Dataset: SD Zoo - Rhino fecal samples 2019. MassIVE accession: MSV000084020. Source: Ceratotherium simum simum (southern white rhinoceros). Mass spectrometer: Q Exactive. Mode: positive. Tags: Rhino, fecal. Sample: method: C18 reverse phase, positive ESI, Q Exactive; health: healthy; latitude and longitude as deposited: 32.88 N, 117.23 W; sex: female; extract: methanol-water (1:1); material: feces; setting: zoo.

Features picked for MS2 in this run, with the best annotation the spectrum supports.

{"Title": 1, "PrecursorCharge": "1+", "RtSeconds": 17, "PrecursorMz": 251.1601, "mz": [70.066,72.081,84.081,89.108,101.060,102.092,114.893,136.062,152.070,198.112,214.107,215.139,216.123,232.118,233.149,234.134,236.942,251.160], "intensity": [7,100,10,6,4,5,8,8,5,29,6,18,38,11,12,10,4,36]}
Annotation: Ion C10H23N2O5+, likely [M+H]+ of C10H22N2O5; structure open. Class: Organooxygen compounds.
Annotated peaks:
  251.160 = C10H23N2O5+ (precursor)
  234.134 = C10H20NO5+ (loss of NH3)
  233.149 = C10H21N2O4+ (loss of H2O)
  216.123 = C10H18NO4+ (loss of H2O + NH3)
  215.139 = C10H19N2O3+ (loss of 2 H2O)
  198.112 = C10H16NO3+ (loss of 2 H2O + NH3)
  152.070 = C8H10NO2+ (loss of C2H13NO3)
  102.092 = C5H12NO+
  89.108 = C4H13N2+
  84.081 = C5H10N+
  72.081 = C4H10N+
  70.066 = C4H8N+
Structure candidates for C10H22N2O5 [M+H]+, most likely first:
  NCCCCNCC(=O)C(O)C(O)C(O)CO (in silico) 5%
  NCCCCNC1C(O)OC(CO)C(O)C1O (in silico) 4%
  NCCCCNCC1(O)OC(CO)C(O)C1O (in silico) 4%
  NCCCCNC(C=O)C(O)C(O)C(O)CO (in silico) 3%
  something else 84%

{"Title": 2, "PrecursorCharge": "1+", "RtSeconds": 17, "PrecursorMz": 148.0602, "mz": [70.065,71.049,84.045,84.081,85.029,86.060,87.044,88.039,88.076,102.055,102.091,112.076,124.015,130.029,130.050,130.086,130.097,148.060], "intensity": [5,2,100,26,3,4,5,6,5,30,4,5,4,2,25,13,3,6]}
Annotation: C5H9NO4, [M+H]+: glutamic acid or an isomer (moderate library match). C(CC(=O)O)C(N)C(=O)O. Compound class: Carboxylic acids and derivatives.
Annotated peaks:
  148.060 = C5H10NO4+ (precursor)
  130.050 = C5H8NO3+ (loss of H2O)
  102.055 = C4H8NO2+ (loss of CH2O2)
  85.029 = C4H5O2+ (loss of CH5NO2)
  84.045 = C4H6NO+ (loss of CH2O2 + H2O)

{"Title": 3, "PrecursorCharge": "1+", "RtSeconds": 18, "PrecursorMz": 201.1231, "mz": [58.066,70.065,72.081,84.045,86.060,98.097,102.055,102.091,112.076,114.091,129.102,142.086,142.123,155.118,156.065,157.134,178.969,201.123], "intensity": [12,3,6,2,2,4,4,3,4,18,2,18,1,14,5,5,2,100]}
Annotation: Composition C9H17N2O3+; not identified further. Class: Carboxylic acids and derivatives.
Annotated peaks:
  201.123 = C9H17N2O3+ (precursor)
  157.134 = C8H17N2O+ (loss of CO2)
  156.065 = C7H10NO3+ (loss of C2H7N)
  155.118 = C8H15N2O+ (loss of CH2O2)
  142.123 = C8H16NO+ (loss of CHNO2)
  142.086 = C7H12NO2+ (loss of C2H5NO)
  129.102 = C6H13N2O+ (loss of C3H4O2)
  114.091 = C6H12NO+ (loss of C3H5NO2)
  112.076 = C6H10NO+ (loss of C3H7NO2)
  102.091 = C5H12NO+ (loss of C4H5NO2)
  102.055 = C4H8NO2+ (loss of C5H9NO)
  98.097 = C6H12N+
  86.060 = C4H8NO+
  84.045 = C4H6NO+
  72.081 = C4H10N+
  70.065 = C4H8N+
  58.066 = C3H8N+

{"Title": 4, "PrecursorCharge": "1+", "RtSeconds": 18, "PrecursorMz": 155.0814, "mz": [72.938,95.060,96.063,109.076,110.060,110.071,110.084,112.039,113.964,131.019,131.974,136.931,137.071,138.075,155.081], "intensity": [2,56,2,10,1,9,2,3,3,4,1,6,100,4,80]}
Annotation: Ion C7H11N2O2+, likely [M+H]+ of C7H10N2O2; structure open.
Annotated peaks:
  155.081 = C7H11N2O2+ (precursor)
  137.071 = C7H9N2O+ (loss of H2O)
  109.076 = C6H9N2+ (loss of CH2O2)
  95.060 = C5H7N2+ (loss of C2H4O2)
Structure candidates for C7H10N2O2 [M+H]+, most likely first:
  3-(1-methylimidazol-4-yl)propanoic acid, Cn1cnc(CCC(=O)O)c1 10%
  something else 90%

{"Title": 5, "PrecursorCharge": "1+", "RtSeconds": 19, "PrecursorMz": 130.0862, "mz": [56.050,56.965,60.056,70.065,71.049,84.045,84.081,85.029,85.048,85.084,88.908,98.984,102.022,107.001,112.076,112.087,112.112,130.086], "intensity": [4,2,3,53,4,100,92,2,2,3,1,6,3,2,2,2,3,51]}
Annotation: Composition C6H12NO2+; not identified further. Class: Carboxylic acids and derivatives.
Annotated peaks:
  130.086 = C6H12NO2+ (precursor)
  84.081 = C5H10N+ (loss of CH2O2)
  84.045 = C4H6NO+ (loss of C2H6O)
  71.049 = C4H7O+ (loss of C2H5NO)
  70.065 = C4H8N+ (loss of C2H4O2)

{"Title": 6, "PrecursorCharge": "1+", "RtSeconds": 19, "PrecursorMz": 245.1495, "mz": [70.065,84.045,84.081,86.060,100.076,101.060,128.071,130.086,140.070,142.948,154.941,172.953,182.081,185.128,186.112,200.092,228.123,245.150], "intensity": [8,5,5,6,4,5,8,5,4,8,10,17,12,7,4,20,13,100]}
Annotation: Composition C11H21N2O4+; not identified further.
Annotated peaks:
  245.150 = C11H21N2O4+ (precursor)
  228.123 = C11H18NO4+ (loss of NH3)
  200.092 = C9H14NO4+ (loss of C2H7N)
  186.112 = C9H16NO3+ (loss of C2H5NO)
  185.128 = C9H17N2O2+ (loss of C2H4O2)
  182.081 = C9H12NO3+ (loss of C2H9NO)
  140.070 = C7H10NO2+
  130.086 = C6H12NO2+
  128.071 = C6H10NO2+
  101.060 = C5H9O2+
  100.076 = C5H10NO+
  86.060 = C4H8NO+
  84.081 = C5H10N+
  84.045 = C4H6NO+
  70.065 = C4H8N+

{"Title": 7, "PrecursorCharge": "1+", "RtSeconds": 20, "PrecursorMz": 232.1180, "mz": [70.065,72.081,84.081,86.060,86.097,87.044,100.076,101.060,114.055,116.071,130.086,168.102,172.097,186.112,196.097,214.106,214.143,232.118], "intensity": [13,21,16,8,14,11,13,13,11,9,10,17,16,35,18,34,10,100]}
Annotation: Composition C10H18NO5+; not identified further. Class: Carboxylic acids and derivatives.
Annotated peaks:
  232.118 = C10H18NO5+ (precursor)
  196.097 = C10H14NO3+ (loss of 2 H2O)
  186.112 = C9H16NO3+ (loss of CH2O2)
  172.097 = C8H14NO3+ (loss of C2H4O2)
  168.102 = C9H14NO2+ (loss of CH2O2 + H2O)
  130.086 = C6H12NO2+
  116.071 = C5H10NO2+
  114.055 = C5H8NO2+
  101.060 = C5H9O2+
  100.076 = C5H10NO+
  87.044 = C4H7O2+
  86.097 = C5H12N+
  86.060 = C4H8NO+
  84.081 = C5H10N+
  72.081 = C4H10N+
  70.065 = C4H8N+
Structure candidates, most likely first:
  CC(C)C(NCC(=O)C(O)C(O)CO)C(=O)O as [M+H-H2O]+ 8%
  CC(C)C(C(=O)O)N1CC(O)CC1C(=O)O as [M+H]+ 5%
  something else 87%

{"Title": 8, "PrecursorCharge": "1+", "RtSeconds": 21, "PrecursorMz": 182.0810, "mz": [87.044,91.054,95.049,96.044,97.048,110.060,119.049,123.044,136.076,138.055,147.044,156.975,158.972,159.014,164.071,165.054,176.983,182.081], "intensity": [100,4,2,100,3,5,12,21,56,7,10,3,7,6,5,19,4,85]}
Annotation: Composition C9H12NO3+; not identified further.
Annotated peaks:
  182.081 = C9H12NO3+ (precursor)
  165.054 = C9H9O3+ (loss of NH3)
  164.071 = C9H10NO2+ (loss of H2O)
  147.044 = C9H7O2+ (loss of H2O + NH3)
  138.055 = C7H8NO2+ (loss of C2H4O)
  136.076 = C8H10NO+ (loss of CH2O2)
  123.044 = C7H7O2+ (loss of C2H5NO)
  119.049 = C8H7O+ (loss of CH5NO2)
  110.060 = C6H8NO+ (loss of C3H4O2)
  96.044 = C5H6NO+ (loss of C4H6O2)
  91.054 = C7H7+ (loss of C2H5NO3)
  87.044 = C4H7O2+ (loss of C5H5NO)

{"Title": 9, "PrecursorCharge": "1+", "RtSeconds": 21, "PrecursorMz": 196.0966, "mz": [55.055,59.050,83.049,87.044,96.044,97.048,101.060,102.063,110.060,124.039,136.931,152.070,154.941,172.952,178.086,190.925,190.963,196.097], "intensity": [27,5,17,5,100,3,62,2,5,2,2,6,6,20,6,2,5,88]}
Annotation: Composition C10H14NO3+; not identified further.
Annotated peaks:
  196.097 = C10H14NO3+ (precursor)
  178.086 = C10H12NO2+ (loss of H2O)
  152.070 = C8H10NO2+ (loss of C2H4O)
  110.060 = C6H8NO+ (loss of C4H6O2)
  101.060 = C5H9O2+ (loss of C5H5NO)
  96.044 = C5H6NO+
  87.044 = C4H7O2+
  83.049 = C5H7O+
  59.050 = C3H7O+
  55.055 = C4H7+

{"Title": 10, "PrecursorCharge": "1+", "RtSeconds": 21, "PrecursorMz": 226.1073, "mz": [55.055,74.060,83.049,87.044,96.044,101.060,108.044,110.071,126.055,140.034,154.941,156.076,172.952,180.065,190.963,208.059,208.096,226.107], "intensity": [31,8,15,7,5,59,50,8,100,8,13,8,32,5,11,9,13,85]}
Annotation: Composition C11H16NO4+; not identified further.
Annotated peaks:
  226.107 = C11H16NO4+ (precursor)
  208.096 = C11H14NO3+ (loss of H2O)
  180.065 = C9H10NO3+ (loss of C2H6O)
  140.034 = C6H6NO3+ (loss of C5H10O)
  126.055 = C6H8NO2+
  108.044 = C6H6NO+
  101.060 = C5H9O2+
  96.044 = C5H6NO+
  87.044 = C4H7O2+
  83.049 = C5H7O+
  74.060 = C3H8NO+
  55.055 = C4H7+
Structure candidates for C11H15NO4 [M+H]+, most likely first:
  5-(3-hydroxy-2-methyl-4-oxo-1-pyridinyl)pentanoic acid, Cc1c(O)c(=O)ccn1CCCCC(=O)O 18%
  something else 82%

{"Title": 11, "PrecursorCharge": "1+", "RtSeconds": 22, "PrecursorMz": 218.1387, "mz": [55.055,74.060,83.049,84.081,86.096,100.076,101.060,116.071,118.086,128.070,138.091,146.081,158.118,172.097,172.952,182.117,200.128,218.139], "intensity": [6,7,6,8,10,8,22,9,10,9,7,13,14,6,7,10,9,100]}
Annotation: Composition C10H20NO4+; not identified further.
Annotated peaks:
  218.139 = C10H20NO4+ (precursor)
  200.128 = C10H18NO3+ (loss of H2O)
  182.117 = C10H16NO2+ (loss of 2 H2O)
  172.097 = C8H14NO3+ (loss of C2H6O)
  158.118 = C8H16NO2+ (loss of C2H4O2)
  146.081 = C6H12NO3+ (loss of C4H8O)
  138.091 = C8H12NO+ (loss of C2H8O3)
  128.070 = C6H10NO2+ (loss of C4H10O2)
  118.086 = C5H12NO2+
  116.071 = C5H10NO2+
  101.060 = C5H9O2+
  100.076 = C5H10NO+
  86.096 = C5H12N+
  84.081 = C5H10N+
  83.049 = C5H7O+
  74.060 = C3H8NO+
  55.055 = C4H7+

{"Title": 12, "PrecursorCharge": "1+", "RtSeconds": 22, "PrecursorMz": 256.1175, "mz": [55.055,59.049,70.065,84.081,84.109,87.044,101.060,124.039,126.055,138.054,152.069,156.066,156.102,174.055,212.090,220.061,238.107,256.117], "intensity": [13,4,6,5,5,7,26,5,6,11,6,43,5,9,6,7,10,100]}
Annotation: Best ion formula, uncertain: C12H18NO5+.
Annotated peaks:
  256.117 = C12H18NO5+ (precursor)
  238.107 = C12H16NO4+ (loss of H2O)
  174.055 = C10H8NO2+ (loss of C2H10O3)
  156.102 = C8H14NO2+
  156.066 = C7H10NO3+
  138.054 = C7H8NO2+
  126.055 = C6H8NO2+
  124.039 = C6H6NO2+
  101.060 = C5H9O2+
  87.044 = C4H7O2+
  84.081 = C5H10N+
  70.065 = C4H8N+
  59.049 = C3H7O+
  55.055 = C4H7+

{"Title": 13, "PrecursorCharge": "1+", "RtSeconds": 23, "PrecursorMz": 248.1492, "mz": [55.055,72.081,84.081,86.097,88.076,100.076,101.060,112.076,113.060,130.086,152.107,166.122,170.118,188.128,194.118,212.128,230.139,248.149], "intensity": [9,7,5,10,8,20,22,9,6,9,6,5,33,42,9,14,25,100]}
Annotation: Ion C11H22NO5+, likely [M+H]+ of C11H21NO5; structure open.
Annotated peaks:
  248.149 = C11H22NO5+ (precursor)
  230.139 = C11H20NO4+ (loss of H2O)
  212.128 = C11H18NO3+ (loss of 2 H2O)
  194.118 = C11H16NO2+ (loss of 3 H2O)
  188.128 = C9H18NO3+ (loss of C2H4O2)
  170.118 = C9H16NO2+ (loss of C2H6O3)
  166.122 = C10H16NO+ (loss of CH6O4)
  152.107 = C9H14NO+ (loss of C2H8O4)
  130.086 = C6H12NO2+
  113.060 = C6H9O2+
  112.076 = C6H10NO+
  101.060 = C5H9O2+
  100.076 = C5H10NO+
  88.076 = C4H10NO+
  86.097 = C5H12N+
  84.081 = C5H10N+
  72.081 = C4H10N+
  55.055 = C4H7+

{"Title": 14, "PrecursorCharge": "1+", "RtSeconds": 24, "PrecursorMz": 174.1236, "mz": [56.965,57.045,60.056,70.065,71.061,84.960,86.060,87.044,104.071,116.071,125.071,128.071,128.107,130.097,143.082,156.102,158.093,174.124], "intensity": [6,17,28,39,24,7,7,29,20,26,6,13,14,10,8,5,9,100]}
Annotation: Ion C7H16N3O2+, likely [M+H]+ of C7H15N3O2; structure open. Class: Carboxylic acids and derivatives.
Annotated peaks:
  174.124 = C7H16N3O2+ (precursor)
  158.093 = C6H12N3O2+ (loss of CH4)
  143.082 = C6H11N2O2+ (loss of CH5N)
  130.097 = C5H12N3O+ (loss of C2H4O)
  128.071 = C6H10NO2+ (loss of CH6N2)
  125.071 = C6H9N2O+ (loss of CH7NO)
  116.071 = C5H10NO2+ (loss of C2H6N2)
  104.071 = C4H10NO2+ (loss of C3H6N2)
  87.044 = C4H7O2+ (loss of C3H9N3)
  86.060 = C4H8NO+ (loss of C3H8N2O)
  71.061 = C3H7N2+
  70.065 = C4H8N+
  57.045 = C2H5N2+
Structure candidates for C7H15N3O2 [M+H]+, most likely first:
  CN=C(NC)NCCCC(=O)O (in silico) 21%
  something else 79%

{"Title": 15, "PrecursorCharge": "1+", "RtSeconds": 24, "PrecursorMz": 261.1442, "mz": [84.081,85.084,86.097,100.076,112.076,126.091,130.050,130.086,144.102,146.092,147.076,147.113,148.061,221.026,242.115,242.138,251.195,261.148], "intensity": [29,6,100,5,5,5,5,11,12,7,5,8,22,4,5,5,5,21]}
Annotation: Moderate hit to Leu-Glu, CC(C)CC(N)C(=O)NC(CCC(=O)O)C(=O)O; C11H20N2O5 as [M+H]+. The formula is firmer than the structure. Belongs to Carboxylic acids and derivatives.
Annotated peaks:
  148.061 = C5H10NO4+
  147.113 = C6H15N2O2+
  147.076 = C5H11N2O3+
  130.086 = C6H12NO2+
  130.050 = C5H8NO3+
  100.076 = C5H10NO+
  86.097 = C5H12N+
  84.081 = C5H10N+

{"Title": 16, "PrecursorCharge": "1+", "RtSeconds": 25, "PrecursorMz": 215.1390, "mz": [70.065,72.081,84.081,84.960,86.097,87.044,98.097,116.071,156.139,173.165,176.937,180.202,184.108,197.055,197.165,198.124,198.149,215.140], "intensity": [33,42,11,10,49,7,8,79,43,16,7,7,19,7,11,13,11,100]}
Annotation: Ion C10H19N2O3+, likely [M+H]+ of C10H18N2O3; structure open. Class: Carboxylic acids and derivatives.
Annotated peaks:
  215.140 = C10H19N2O3+ (precursor)
  156.139 = C9H18NO+ (loss of CHNO2)
  116.071 = C5H10NO2+ (loss of C5H9NO)
  98.097 = C6H12N+
  87.044 = C4H7O2+
  86.097 = C5H12N+
  84.081 = C5H10N+
  72.081 = C4H10N+
  70.065 = C4H8N+

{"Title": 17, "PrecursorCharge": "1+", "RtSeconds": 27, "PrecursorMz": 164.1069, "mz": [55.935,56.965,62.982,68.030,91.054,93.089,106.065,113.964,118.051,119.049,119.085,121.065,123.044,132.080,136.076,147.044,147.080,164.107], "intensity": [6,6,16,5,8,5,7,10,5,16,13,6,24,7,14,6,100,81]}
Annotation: Composition C10H14NO+; not identified further.
Annotated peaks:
  164.107 = C10H14NO+ (precursor)
  147.080 = C10H11O+ (loss of NH3)
  136.076 = C8H10NO+ (loss of C2H4)
  132.080 = C9H10N+ (loss of CH4O)
  121.065 = C8H9O+ (loss of C2H5N)
  119.085 = C9H11+ (loss of CH3NO)
  119.049 = C8H7O+ (loss of C2H7N)
  106.065 = C7H8N+ (loss of C3H6O)
  91.054 = C7H7+ (loss of C3H7NO)

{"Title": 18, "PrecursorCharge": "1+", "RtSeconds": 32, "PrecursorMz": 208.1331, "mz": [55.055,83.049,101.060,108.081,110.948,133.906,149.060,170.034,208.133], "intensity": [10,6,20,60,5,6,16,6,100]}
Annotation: Composition C12H18NO2+; not identified further.
Annotated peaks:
  208.133 = C12H18NO2+ (precursor)
  149.060 = C9H9O2+ (loss of C3H9N)
  108.081 = C7H10N+
  101.060 = C5H9O2+
  83.049 = C5H7O+
  55.055 = C4H7+

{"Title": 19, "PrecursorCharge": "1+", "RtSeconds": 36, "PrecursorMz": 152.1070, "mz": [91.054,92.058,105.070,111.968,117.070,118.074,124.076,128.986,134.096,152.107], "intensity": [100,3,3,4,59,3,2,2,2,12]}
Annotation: Composition C9H14NO+; not identified further. Class: Benzene and substituted derivatives.
Annotated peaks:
  152.107 = C9H14NO+ (precursor)
  117.070 = C9H9+ (loss of H2O + NH3)
  91.054 = C7H7+ (loss of C2H7NO)

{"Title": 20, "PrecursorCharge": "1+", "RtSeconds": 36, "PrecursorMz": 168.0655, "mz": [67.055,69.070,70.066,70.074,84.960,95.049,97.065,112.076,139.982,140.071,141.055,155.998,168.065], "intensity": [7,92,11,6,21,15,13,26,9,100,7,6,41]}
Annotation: Composition C8H10NO3+; not identified further.
Annotated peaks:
  168.065 = C8H10NO3+ (precursor)
  141.055 = C7H9O3+ (loss of HCN)
  140.071 = C7H10NO2+ (loss of CO)
  112.076 = C6H10NO+ (loss of C2O2)
  97.065 = C6H9O+ (loss of C2HNO2)
  95.049 = C6H7O+ (loss of C2H3NO2)
  70.066 = C4H8N+ (loss of C4H2O3)
  69.070 = C5H9+ (loss of C3HNO3)
  67.055 = C5H7+

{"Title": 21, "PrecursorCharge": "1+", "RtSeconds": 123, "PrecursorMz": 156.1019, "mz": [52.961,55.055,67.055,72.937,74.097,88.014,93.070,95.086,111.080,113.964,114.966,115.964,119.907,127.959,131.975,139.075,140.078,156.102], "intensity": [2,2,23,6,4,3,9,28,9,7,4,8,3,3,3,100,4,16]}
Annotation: Composition C8H14NO2+; not identified further.
Annotated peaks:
  156.102 = C8H14NO2+ (precursor)
  139.075 = C8H11O2+ (loss of NH3)
  111.080 = C7H11O+ (loss of CH3NO)
  95.086 = C7H11+ (loss of CH3NO2)
  93.070 = C7H9+ (loss of CH5NO2)
  67.055 = C5H7+ (loss of C3H7NO2)

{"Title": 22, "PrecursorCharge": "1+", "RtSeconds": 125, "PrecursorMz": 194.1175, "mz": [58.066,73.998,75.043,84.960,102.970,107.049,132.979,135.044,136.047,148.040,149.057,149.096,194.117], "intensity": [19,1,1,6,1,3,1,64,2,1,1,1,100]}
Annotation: Composition C11H16NO2+; not identified further.
Annotated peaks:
  194.117 = C11H16NO2+ (precursor)
  135.044 = C8H7O2+ (loss of C3H9N)
  107.049 = C7H7O+ (loss of C4H9NO)
  58.066 = C3H8N+
Structure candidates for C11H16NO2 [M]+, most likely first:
  (4-carboxyphenyl)methyl-trimethylazanium, C[N+](C)(C)Cc1ccc(C(=O)O)cc1 32%
  (3-carboxyphenyl)methyl-trimethylazanium, C[N+](C)(C)Cc1cccc(C(=O)O)c1 5%
  something else 63%

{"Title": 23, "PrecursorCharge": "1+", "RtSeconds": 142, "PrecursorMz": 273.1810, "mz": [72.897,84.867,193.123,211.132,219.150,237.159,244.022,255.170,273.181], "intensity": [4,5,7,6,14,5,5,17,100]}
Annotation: Composition C13H25N2O4+; not identified further.
Annotated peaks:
  273.181 = C13H25N2O4+ (precursor)
  255.170 = C13H23N2O3+ (loss of H2O)
  237.159 = C13H21N2O2+ (loss of 2 H2O)
  219.150 = C13H19N2O+ (loss of 3 H2O)
  211.132 = C12H19O3+ (loss of CH6N2O)
  193.123 = C12H17O2+ (loss of CH8N2O2)

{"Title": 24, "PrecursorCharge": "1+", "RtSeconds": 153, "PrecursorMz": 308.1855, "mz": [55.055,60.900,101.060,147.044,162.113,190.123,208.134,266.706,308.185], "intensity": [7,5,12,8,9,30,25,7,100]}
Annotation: Composition C17H26NO4+; not identified further.
Annotated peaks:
  308.185 = C17H26NO4+ (precursor)
  208.134 = C12H18NO2+
  190.123 = C12H16NO+
  162.113 = C7H16NO3+
  147.044 = C9H7O2+
  101.060 = C5H9O2+
  55.055 = C4H7+

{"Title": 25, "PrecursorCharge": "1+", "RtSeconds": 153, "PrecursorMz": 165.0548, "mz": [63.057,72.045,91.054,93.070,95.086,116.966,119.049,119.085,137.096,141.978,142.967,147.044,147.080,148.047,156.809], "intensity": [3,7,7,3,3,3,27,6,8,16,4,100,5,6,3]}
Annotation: Composition C9H9O3+; not identified further. Class: Cinnamic acids and derivatives.
Annotated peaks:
  147.044 = C9H7O2+ (loss of H2O)
  119.049 = C8H7O+ (loss of CH2O2)
  91.054 = C7H7+ (loss of C2H2O3)

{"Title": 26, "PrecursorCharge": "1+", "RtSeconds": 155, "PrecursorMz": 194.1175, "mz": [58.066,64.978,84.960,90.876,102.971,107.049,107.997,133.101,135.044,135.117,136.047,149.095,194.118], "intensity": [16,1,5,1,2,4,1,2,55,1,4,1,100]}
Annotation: Composition C11H16NO2+; not identified further.
Annotated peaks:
  194.118 = C11H16NO2+ (precursor)
  135.044 = C8H7O2+ (loss of C3H9N)
  107.049 = C7H7O+ (loss of C4H9NO)
  58.066 = C3H8N+
Structure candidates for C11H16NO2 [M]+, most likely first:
  (4-carboxyphenyl)methyl-trimethylazanium, C[N+](C)(C)Cc1ccc(C(=O)O)cc1 32%
  (3-carboxyphenyl)methyl-trimethylazanium, C[N+](C)(C)Cc1cccc(C(=O)O)c1 5%
  something else 63%

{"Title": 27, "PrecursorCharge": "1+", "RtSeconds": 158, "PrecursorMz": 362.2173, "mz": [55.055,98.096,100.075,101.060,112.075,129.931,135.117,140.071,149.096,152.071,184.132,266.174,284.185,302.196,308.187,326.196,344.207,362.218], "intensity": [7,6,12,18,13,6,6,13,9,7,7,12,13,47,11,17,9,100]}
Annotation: Ion C17H32NO7+, likely [M+H]+ of C17H31NO7; structure open.
Annotated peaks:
  362.218 = C17H32NO7+ (precursor)
  344.207 = C17H30NO6+ (loss of H2O)
  326.196 = C17H28NO5+ (loss of 2 H2O)
  308.187 = C17H26NO4+ (loss of 3 H2O)
  302.196 = C15H28NO5+ (loss of C2H4O2)
  284.185 = C15H26NO4+ (loss of C2H6O3)
  266.174 = C15H24NO3+ (loss of C2H8O4)
  152.071 = C8H10NO2+
  149.096 = C10H13O+
  140.071 = C7H10NO2+
  135.117 = C10H15+
  112.075 = C6H10NO+
  101.060 = C5H9O2+
  100.075 = C5H10NO+
  98.096 = C6H12N+
  55.055 = C4H7+

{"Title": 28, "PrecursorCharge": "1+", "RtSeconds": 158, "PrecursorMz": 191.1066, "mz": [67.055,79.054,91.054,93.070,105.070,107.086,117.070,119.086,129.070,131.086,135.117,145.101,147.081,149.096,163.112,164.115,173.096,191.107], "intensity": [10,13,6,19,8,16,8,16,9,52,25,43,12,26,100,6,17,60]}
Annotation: Composition C12H15O2+; not identified further.
Annotated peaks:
  191.107 = C12H15O2+ (precursor)
  173.096 = C12H13O+ (loss of H2O)
  163.112 = C11H15O+ (loss of CO)
  149.096 = C10H13O+ (loss of C2H2O)
  147.081 = C10H11O+ (loss of C2H4O)
  145.101 = C11H13+ (loss of CH2O2)
  135.117 = C10H15+ (loss of C2O2)
  131.086 = C10H11+ (loss of C2H4O2)
  129.070 = C10H9+ (loss of C2H6O2)
  119.086 = C9H11+ (loss of C3H4O2)
  117.070 = C9H9+ (loss of C3H6O2)
  107.086 = C8H11+ (loss of C4H4O2)
  105.070 = C8H9+ (loss of C4H6O2)
  93.070 = C7H9+ (loss of C5H6O2)
  91.054 = C7H7+
  79.054 = C6H7+
  67.055 = C5H7+

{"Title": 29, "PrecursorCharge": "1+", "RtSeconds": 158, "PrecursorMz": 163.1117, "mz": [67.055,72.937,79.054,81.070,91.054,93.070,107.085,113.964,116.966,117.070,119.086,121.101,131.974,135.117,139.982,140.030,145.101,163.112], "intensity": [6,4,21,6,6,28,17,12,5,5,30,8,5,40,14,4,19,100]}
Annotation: Composition C11H15O+; not identified further.
Annotated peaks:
  163.112 = C11H15O+ (precursor)
  145.101 = C11H13+ (loss of H2O)
  135.117 = C10H15+ (loss of CO)
  121.101 = C9H13+ (loss of C2H2O)
  119.086 = C9H11+ (loss of C2H4O)
  117.070 = C9H9+ (loss of C2H6O)
  107.085 = C8H11+ (loss of C3H4O)
  93.070 = C7H9+ (loss of C4H6O)
  91.054 = C7H7+ (loss of C4H8O)
  81.070 = C6H9+ (loss of C5H6O)
  79.054 = C6H7+ (loss of C5H8O)
  67.055 = C5H7+ (loss of C6H8O)
